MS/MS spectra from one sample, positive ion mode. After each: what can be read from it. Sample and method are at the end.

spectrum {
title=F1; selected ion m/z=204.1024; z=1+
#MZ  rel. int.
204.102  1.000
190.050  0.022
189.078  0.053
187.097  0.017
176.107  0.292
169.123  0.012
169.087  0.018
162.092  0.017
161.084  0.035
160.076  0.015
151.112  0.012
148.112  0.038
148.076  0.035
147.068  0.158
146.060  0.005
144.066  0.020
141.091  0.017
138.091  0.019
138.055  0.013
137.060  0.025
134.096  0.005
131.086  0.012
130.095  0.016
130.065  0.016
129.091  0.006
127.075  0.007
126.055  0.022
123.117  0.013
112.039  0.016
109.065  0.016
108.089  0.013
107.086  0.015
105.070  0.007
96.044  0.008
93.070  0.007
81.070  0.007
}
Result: Composition C12H14NO2+; not identified further. (p = 0.99). Elutes at 298 s.
Annotated peaks: 204.102 precursor | 189.078 C11H11NO2+• | 176.107 C11H14NO+ (CO lost) | 162.092 C10H12NO+ (C2H2O lost) | 161.084 C10H11NO+• | 160.076 C10H10NO+ (C2H4O lost) | 148.112 C10H14N+ (C2O2 lost) | 148.076 C9H10NO+ (C3H4O lost) | 147.068 C9H9NO+• | 138.091 C8H12NO+ (C4H2O lost) | 138.055 C7H8NO2+ (C5H6 lost) | 137.060 C8H9O2+ (C4H5N lost) | 131.086 C10H11+ (C2H3NO2 lost) | 130.065 C9H8N+ (C3H6O2 lost) | 126.055 C6H8NO2+ (C6H6 lost) | 112.039 C5H6NO2+ (C7H8 lost) | 109.065 C7H9O+ (C5H5NO lost) | 107.086 C8H11+ (C4H3NO2 lost)

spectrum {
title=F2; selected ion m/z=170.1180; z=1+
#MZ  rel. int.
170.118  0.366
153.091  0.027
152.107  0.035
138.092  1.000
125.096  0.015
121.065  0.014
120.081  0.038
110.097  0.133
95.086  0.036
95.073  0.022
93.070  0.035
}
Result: Composition C9H16NO2+; not identified further. (p = 1.00). Elutes at 300 s.
Annotated peaks: 170.118 precursor | 138.092 C8H12NO+ (CH4O lost) | 110.097 C7H12N+ (C2H4O2 lost)

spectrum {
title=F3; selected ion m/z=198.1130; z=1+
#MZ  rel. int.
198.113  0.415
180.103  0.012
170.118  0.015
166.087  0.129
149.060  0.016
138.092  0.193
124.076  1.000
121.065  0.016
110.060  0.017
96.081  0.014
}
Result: C10H16NO3+; most likely C10H15NO3 as [M+H]+. No structure assigned. (p = 0.73). Elutes at 301 s.
Annotated peaks: 198.113 precursor | 166.087 C9H12NO2+ (CH4O lost) | 138.092 C8H12NO+ (C2H4O2 lost) | 124.076 C7H10NO+ (C3H6O2 lost)

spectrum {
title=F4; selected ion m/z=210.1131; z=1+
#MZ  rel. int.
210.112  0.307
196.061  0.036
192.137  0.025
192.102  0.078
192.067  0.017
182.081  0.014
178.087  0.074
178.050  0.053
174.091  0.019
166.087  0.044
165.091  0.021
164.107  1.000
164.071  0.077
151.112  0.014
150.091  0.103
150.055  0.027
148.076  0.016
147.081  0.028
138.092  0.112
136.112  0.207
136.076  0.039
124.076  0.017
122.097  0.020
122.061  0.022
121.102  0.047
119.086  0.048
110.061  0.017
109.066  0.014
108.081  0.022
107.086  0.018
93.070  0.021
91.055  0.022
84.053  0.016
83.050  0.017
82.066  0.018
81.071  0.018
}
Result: C11H16NO3+; most likely C11H15NO3 as [M+H]+. No structure assigned. (p = 0.84). Elutes at 301 s.
Annotated peaks: 210.112 precursor | 192.102 C11H14NO2+ (H2O lost) | 178.087 C10H12NO2+ (CH4O lost) | 166.087 C9H12NO2+ (C2H4O lost) | 164.107 C10H14NO+ (CH2O2 lost) | 164.071 C9H10NO2+ (C2H6O lost) | 150.091 C9H12NO+ (C2H4O2 lost) | 138.092 C8H12NO+ (C3H4O2 lost) | 136.112 C9H14N+ (C2H2O3 lost) | 121.102 C9H13+ (C2H3NO3 lost) | 119.086 C9H11+ (C2H5NO3 lost)

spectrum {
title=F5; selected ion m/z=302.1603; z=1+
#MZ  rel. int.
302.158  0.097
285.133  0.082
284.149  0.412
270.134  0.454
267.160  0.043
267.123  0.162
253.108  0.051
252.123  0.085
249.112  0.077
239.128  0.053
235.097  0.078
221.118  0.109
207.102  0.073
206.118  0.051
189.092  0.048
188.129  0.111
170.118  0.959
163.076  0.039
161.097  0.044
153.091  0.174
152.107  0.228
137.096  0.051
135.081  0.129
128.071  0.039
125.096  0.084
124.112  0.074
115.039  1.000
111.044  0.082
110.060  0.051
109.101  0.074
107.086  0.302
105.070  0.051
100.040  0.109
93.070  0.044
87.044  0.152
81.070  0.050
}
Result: Composition C14H24NO6+; not identified further. (p = 1.00). Elutes at 301 s.
Annotated peaks: 302.158 precursor | 285.133 C14H21O6+ (NH3 lost) | 284.149 C14H22NO5+ (H2O lost) | 270.134 C13H20NO5+ (CH4O lost) | 267.123 C14H19O5+ (H2O + NH3 lost) | 253.108 C13H17O5+ (CH7NO lost) | 252.123 C13H18NO4+ (CH6O2 lost) | 249.112 C14H17O4+ (2 H2O + NH3 lost) | 239.128 C13H19O4+ (CH5NO2 lost) | 235.097 C13H15O4+ (CH9NO2 lost) | 221.118 C13H17O3+ (CH7NO3 lost) | 207.102 C12H15O3+ (C2H9NO3 lost) | 206.118 C12H16NO2+ (C2H8O4 lost) | 189.092 C12H13O2+ | 188.129 C9H18NO3+ | 170.118 C9H16NO2+ | 161.097 C11H13O+ | 153.091 C9H13O2+ | 152.107 C9H14NO+ | 137.096 C9H13O+ | 135.081 C9H11O+ | 125.096 C8H13O+ | 124.112 C8H14N+ | 115.039 C5H7O3+ | 111.044 C6H7O2+ | 110.060 C6H8NO+ | 109.101 C8H13+ | 107.086 C8H11+ | 105.070 C8H9+ | 100.040 C4H6NO2+ | 93.070 C7H9+ | 87.044 C4H7O2+ | 81.070 C6H9+

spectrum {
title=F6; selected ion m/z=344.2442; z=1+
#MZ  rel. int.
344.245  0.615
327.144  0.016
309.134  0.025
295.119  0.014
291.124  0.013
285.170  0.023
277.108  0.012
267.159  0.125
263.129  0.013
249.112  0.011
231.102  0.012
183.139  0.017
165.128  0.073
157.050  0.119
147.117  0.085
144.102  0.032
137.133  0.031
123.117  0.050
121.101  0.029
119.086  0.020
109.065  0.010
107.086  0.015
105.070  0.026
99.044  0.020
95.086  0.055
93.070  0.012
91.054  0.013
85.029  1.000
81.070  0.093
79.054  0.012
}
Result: CAR 11:1;O, C18H33NO5, [M+H]+; acylcarnitine by its class-specific fragments. The places of the oxygens and of any double bond are not determined. Elutes at 305 s.
Annotated peaks: 344.245 precursor | 267.159 C15H23O4+ (C3H11NO lost) | 165.128 C11H17O+ | 157.050 C7H9O4+ | 147.117 C11H15+ | 123.117 C9H15+ | 95.086 C7H11+ | 85.029 C4H5O2+ | 81.070 C6H9+

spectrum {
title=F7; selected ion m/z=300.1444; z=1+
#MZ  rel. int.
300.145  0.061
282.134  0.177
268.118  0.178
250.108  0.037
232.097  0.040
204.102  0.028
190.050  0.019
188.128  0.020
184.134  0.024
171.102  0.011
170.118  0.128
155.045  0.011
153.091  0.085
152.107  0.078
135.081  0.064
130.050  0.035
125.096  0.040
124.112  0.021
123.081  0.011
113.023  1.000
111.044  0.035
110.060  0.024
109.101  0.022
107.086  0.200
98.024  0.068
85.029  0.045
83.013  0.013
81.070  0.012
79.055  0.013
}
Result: C14H22NO6+; most likely C14H21NO6 as [M+H]+. No structure assigned. (p = 0.96). Elutes at 307 s.
Annotated peaks: 300.145 precursor | 282.134 C14H20NO5+ (H2O lost) | 268.118 C13H18NO5+ (CH4O lost) | 170.118 C9H16NO2+ | 153.091 C9H13O2+ | 152.107 C9H14NO+ | 135.081 C9H11O+ | 113.023 C5H5O3+ | 107.086 C8H11+ | 98.024 C4H4NO2+ | 85.029 C4H5O2+

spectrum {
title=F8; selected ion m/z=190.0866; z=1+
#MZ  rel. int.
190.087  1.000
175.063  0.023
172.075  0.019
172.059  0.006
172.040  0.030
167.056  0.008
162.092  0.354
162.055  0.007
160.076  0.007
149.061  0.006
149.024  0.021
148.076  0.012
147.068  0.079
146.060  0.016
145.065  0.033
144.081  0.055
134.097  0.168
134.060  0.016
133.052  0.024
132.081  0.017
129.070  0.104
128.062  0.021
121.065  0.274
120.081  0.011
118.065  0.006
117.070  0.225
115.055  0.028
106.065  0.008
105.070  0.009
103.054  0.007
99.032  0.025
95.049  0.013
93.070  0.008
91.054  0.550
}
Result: Composition C11H12NO2+; not identified further. (p = 1.00). Elutes at 308 s.
Annotated peaks: 190.087 precursor | 162.092 C10H12NO+ (CO lost) | 147.068 C9H9NO+• | 145.065 C10H9O+ (CH3NO lost) | 144.081 C10H10N+ (CH2O2 lost) | 134.097 C9H12N+ (C2O2 lost) | 129.070 C10H9+ (CH3NO2 lost) | 121.065 C8H9O+ (C3H3NO lost) | 117.070 C9H9+ (C2H3NO2 lost) | 115.055 C9H7+ (C2H5NO2 lost) | 91.054 C7H7+ (C4H5NO2 lost)

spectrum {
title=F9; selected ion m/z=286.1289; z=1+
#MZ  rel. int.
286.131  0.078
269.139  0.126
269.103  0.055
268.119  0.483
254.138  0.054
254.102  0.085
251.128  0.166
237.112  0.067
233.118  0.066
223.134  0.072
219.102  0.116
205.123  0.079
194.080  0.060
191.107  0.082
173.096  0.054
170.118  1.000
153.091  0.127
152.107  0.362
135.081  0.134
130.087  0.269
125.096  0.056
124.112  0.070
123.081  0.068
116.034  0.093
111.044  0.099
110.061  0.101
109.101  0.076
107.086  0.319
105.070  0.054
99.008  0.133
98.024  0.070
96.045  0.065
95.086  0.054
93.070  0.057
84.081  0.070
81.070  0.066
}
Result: C13H20NO6+; most likely C13H19NO6 as [M+H]+. No structure assigned. (p = 0.84). Elutes at 310 s.
Annotated peaks: 286.131 precursor | 269.103 C13H17O6+ (NH3 lost) | 268.119 C13H18NO5+ (H2O lost) | 254.102 C12H16NO5+ (CH4O lost) | 191.107 C12H15O2+ (CH5NO4 lost) | 173.096 C12H13O+ | 170.118 C9H16NO2+ | 153.091 C9H13O2+ | 152.107 C9H14NO+ | 135.081 C9H11O+ | 130.087 C6H12NO2+ | 125.096 C8H13O+ | 124.112 C8H14N+ | 123.081 C8H11O+ | 116.034 C4H6NO3+ | 111.044 C6H7O2+ | 110.061 C6H8NO+ | 109.101 C8H13+ | 107.086 C8H11+ | 105.070 C8H9+ | 99.008 C4H3O3+ | 98.024 C4H4NO2+ | 96.045 C5H6NO+ | 95.086 C7H11+ | 93.070 C7H9+ | 84.081 C5H10N+ | 81.070 C6H9+

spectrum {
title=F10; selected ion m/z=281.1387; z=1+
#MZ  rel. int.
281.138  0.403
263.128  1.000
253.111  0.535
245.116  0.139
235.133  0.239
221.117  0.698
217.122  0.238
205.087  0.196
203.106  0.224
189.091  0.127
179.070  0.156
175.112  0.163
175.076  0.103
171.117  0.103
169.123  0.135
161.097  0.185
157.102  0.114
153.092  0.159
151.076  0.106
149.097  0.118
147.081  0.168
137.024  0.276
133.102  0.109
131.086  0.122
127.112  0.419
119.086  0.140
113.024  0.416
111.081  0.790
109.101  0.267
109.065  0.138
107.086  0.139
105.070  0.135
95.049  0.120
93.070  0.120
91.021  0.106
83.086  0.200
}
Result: C15H21O5+; most likely C15H20O5 as [M+H]+. No structure assigned. (p = 0.92). Elutes at 312 s.
Annotated peaks: 281.138 precursor | 263.128 C15H19O4+ (H2O lost) | 235.133 C14H19O3+ (CH2O2 lost) | 221.117 C13H17O3+ (C2H4O2 lost) | 217.122 C14H17O2+ (CH2O2 + H2O lost) | 205.087 C12H13O3+ (C3H8O2 lost) | 189.091 C12H13O2+ (C3H8O3 lost) | 179.070 C10H11O3+ | 175.112 C12H15O+ | 175.076 C11H11O2+ | 171.117 C13H15+ | 169.123 C10H17O2+ | 161.097 C11H13O+ | 157.102 C12H13+ | 153.092 C9H13O2+ | 151.076 C9H11O2+ | 149.097 C10H13O+ | 147.081 C10H11O+ | 137.024 C7H5O3+ | 133.102 C10H13+ | 131.086 C10H11+ | 127.112 C8H15O+ | 119.086 C9H11+ | 113.024 C5H5O3+ | 111.081 C7H11O+ | 109.101 C8H13+ | 109.065 C7H9O+ | 107.086 C8H11+ | 105.070 C8H9+ | 95.049 C6H7O+ | 93.070 C7H9+ | 83.086 C6H11+

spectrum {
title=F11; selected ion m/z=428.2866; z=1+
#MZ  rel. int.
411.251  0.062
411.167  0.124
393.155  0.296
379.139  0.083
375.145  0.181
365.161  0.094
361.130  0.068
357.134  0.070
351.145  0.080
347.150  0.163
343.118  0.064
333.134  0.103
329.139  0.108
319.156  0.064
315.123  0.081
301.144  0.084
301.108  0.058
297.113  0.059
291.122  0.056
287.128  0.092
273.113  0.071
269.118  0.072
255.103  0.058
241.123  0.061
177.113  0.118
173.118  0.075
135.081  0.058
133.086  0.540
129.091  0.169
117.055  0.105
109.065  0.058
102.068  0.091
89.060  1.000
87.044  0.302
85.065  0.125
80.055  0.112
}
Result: C19H42NO9+; most likely C19H38O9 as [M+NH4]+. No structure assigned. (p = 0.97). Elutes at 316 s.
Candidates for C19H38O9 [M+NH4]+, with the chance of each: C=CCOCCOCCOCCOCCOCCOCCOCCOCCO, p=0.29 | C=C(C)OCCOCCOCCOCCOCCOCCOCCOCCO, p=0.05 | something else, p=0.66
Annotated peaks: 177.113 C8H17O4+ | 173.118 C9H17O3+ | 135.081 C9H11O+ | 133.086 C6H13O3+ | 129.091 C7H13O2+ | 117.055 C5H9O3+ | 109.065 C7H9O+ | 89.060 C4H9O2+ | 87.044 C4H7O2+ | 85.065 C5H9O+

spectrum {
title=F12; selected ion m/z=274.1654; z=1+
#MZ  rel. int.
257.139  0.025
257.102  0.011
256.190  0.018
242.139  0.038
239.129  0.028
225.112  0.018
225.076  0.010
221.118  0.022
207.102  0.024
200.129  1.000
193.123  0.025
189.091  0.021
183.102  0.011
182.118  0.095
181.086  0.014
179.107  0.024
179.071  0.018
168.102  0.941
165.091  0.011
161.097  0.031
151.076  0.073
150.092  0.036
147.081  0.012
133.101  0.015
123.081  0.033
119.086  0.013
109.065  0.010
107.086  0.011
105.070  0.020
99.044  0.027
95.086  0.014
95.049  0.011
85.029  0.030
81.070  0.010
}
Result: Composition C13H24NO5+; not identified further. (p = 1.00). Elutes at 317 s.
Annotated peaks: 200.129 C10H18NO3+ (C3H6O2 lost) | 182.118 C10H16NO2+ (C3H8O3 lost) | 168.102 C9H14NO2+

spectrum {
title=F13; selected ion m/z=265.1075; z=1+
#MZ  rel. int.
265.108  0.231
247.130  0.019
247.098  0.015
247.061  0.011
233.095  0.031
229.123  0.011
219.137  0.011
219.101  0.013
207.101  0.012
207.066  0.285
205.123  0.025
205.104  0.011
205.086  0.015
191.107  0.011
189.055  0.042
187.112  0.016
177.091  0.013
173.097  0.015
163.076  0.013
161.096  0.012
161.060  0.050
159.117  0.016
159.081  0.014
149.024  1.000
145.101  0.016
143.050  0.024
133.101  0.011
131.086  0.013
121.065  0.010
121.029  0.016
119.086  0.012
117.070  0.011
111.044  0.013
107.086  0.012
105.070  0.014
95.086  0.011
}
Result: Composition C14H17O5+; not identified further. (p = 1.00). Elutes at 319 s.
Annotated peaks: 265.108 precursor | 207.066 C11H11O4+ (C3H6O lost) | 189.055 C11H9O3+ (C3H8O2 lost) | 161.060 C10H9O2+ | 149.024 C8H5O3+

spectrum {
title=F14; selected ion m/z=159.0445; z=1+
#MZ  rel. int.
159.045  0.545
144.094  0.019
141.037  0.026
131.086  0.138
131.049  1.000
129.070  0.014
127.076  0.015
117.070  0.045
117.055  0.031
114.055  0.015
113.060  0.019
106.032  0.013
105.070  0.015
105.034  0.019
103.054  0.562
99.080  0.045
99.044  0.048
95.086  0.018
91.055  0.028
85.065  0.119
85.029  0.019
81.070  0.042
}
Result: Composition C10H7O2+; not identified further. May be an in-source fragment. (p = 0.94). Elutes at 320 s.
Annotated peaks: 159.045 precursor | 131.049 C9H7O+ (CO lost) | 103.054 C8H7+ (C2O2 lost)

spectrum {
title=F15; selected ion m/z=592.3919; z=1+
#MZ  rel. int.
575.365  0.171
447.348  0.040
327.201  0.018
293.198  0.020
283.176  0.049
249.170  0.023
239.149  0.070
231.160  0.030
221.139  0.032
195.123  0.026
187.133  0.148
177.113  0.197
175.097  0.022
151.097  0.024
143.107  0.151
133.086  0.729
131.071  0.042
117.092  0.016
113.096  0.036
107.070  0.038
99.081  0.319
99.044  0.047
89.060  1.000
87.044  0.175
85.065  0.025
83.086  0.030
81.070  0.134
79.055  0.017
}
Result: C26H58NO13+; most likely C26H54O13 as [M+NH4]+. No structure assigned. (p = 0.99). Elutes at 323 s.
Annotated peaks: 575.365 C26H55O13+ (NH3 lost) | 283.176 C12H27O7+ | 239.149 C10H23O6+ | 187.133 C10H19O3+ | 177.113 C8H17O4+ | 143.107 C8H15O2+ | 133.086 C6H13O3+ | 131.071 C6H11O3+ | 99.081 C6H11O+ | 99.044 C5H7O2+ | 89.060 C4H9O2+ | 87.044 C4H7O2+ | 81.070 C6H9+

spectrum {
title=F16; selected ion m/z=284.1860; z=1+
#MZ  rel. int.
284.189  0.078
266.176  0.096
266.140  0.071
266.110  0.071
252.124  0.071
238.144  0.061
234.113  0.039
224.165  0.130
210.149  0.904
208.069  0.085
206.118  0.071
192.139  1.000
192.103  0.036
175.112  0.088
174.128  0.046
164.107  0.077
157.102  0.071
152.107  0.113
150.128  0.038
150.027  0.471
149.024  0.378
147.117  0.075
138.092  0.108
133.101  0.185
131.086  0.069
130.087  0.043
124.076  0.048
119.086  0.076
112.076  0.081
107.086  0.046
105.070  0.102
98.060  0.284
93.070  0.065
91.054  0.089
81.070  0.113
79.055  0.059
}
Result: Composition C15H26NO4+; not identified further. (p = 0.98). Elutes at 324 s.
Annotated peaks: 284.189 precursor | 266.176 C15H24NO3+ (H2O lost) | 238.144 C13H20NO3+ (C2H6O lost) | 224.165 C13H22NO2+ (C2H4O2 lost) | 210.149 C12H20NO2+ (C3H6O2 lost) | 206.118 C12H16NO2+ (C3H10O2 lost) | 192.139 C12H18NO+ (C3H8O3 lost) | 175.112 C12H15O+ | 174.128 C12H16N+ | 164.107 C10H14NO+ | 157.102 C12H13+ | 152.107 C9H14NO+ | 149.024 C8H5O3+ | 147.117 C11H15+ | 138.092 C8H12NO+ | 133.101 C10H13+ | 131.086 C10H11+ | 130.087 C6H12NO2+ | 124.076 C7H10NO+ | 119.086 C9H11+ | 112.076 C6H10NO+ | 107.086 C8H11+ | 105.070 C8H9+ | 98.060 C5H8NO+ | 93.070 C7H9+ | 91.054 C7H7+ | 81.070 C6H9+ | 79.055 C6H7+

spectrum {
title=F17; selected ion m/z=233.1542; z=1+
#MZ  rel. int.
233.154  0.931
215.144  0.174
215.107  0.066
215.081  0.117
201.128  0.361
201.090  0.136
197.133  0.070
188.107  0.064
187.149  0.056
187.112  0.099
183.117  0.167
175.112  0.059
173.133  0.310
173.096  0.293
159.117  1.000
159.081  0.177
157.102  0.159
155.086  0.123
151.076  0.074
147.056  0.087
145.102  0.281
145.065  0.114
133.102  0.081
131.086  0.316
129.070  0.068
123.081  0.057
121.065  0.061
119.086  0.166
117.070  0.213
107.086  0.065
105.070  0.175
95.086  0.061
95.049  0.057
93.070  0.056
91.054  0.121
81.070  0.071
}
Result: Composition C15H21O2+; not identified further. (p = 1.00). Elutes at 324 s.
Annotated peaks: 233.154 precursor | 215.144 C15H19O+ (H2O lost) | 201.128 C14H17O+ (CH4O lost) | 197.133 C15H17+ (2 H2O lost) | 187.149 C14H19+ (CH2O2 lost) | 187.112 C13H15O+ (C2H6O lost) | 183.117 C14H15+ (CH6O2 lost) | 175.112 C12H15O+ (C3H6O lost) | 173.133 C13H17+ (C2H4O2 lost) | 173.096 C12H13O+ (C3H8O lost) | 159.117 C12H15+ (C3H6O2 lost) | 159.081 C11H11O+ (C4H10O lost) | 157.102 C12H13+ (C3H8O2 lost) | 155.086 C12H11+ (C3H10O2 lost) | 151.076 C9H11O2+ (C6H10 lost) | 145.102 C11H13+ (C4H8O2 lost) | 145.065 C10H9O+ (C5H12O lost) | 133.102 C10H13+ | 131.086 C10H11+ | 129.070 C10H9+ | 123.081 C8H11O+ | 121.065 C8H9O+ | 119.086 C9H11+ | 117.070 C9H9+ | 107.086 C8H11+ | 105.070 C8H9+ | 95.086 C7H11+ | 95.049 C6H7O+ | 93.070 C7H9+ | 91.054 C7H7+ | 81.070 C6H9+

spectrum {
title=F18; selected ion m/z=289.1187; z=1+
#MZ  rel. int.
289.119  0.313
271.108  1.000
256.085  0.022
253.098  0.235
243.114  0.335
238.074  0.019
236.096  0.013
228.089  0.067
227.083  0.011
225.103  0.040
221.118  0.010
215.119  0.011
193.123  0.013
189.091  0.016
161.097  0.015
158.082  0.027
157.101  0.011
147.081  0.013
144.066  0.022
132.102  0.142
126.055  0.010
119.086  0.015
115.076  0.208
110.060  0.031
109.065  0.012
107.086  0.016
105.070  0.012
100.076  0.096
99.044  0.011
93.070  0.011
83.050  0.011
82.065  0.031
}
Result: C15H17N2O4+; most likely C15H16N2O4 as [M+H]+. No structure assigned. (p = 1.00). Elutes at 325 s.
Candidates for C15H16N2O4 [M+H]+, with the chance of each: Apaziquone, Cn1c(C=CCO)c(CO)c2c1C(=O)C=C(N1CC1)C2=O, p=0.49 | 1-(4,8-dimethoxy-9H-pyrido[3,4-b]indol-1-yl)ethane-1,2-diol, COc1cccc2c1[nH]c1c(C(O)CO)ncc(OC)c12, p=0.12 | Cn1c(C=CCO)c(CO)c2c1C(=O)C=C(C1CN1)C2=O, p=0.06 | COC1=C(C)C(=O)c2c(c(CO)c3n2CC2C3N2C)C1=O, p=0.05 | something else, p=0.28
Annotated peaks: 289.119 precursor | 271.108 C15H15N2O3+ (H2O lost) | 253.098 C15H13N2O2+ (2 H2O lost) | 243.114 C14H15N2O2+ (CH2O2 lost) | 115.076 C6H11O2+ | 100.076 C5H10NO+

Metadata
Source given for the study: environmental samples
Instrument: Q Exactive
Material: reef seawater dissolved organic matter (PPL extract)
Setting: coral reef, Moorea
Extract: solid-phase extraction (PPL)
Project: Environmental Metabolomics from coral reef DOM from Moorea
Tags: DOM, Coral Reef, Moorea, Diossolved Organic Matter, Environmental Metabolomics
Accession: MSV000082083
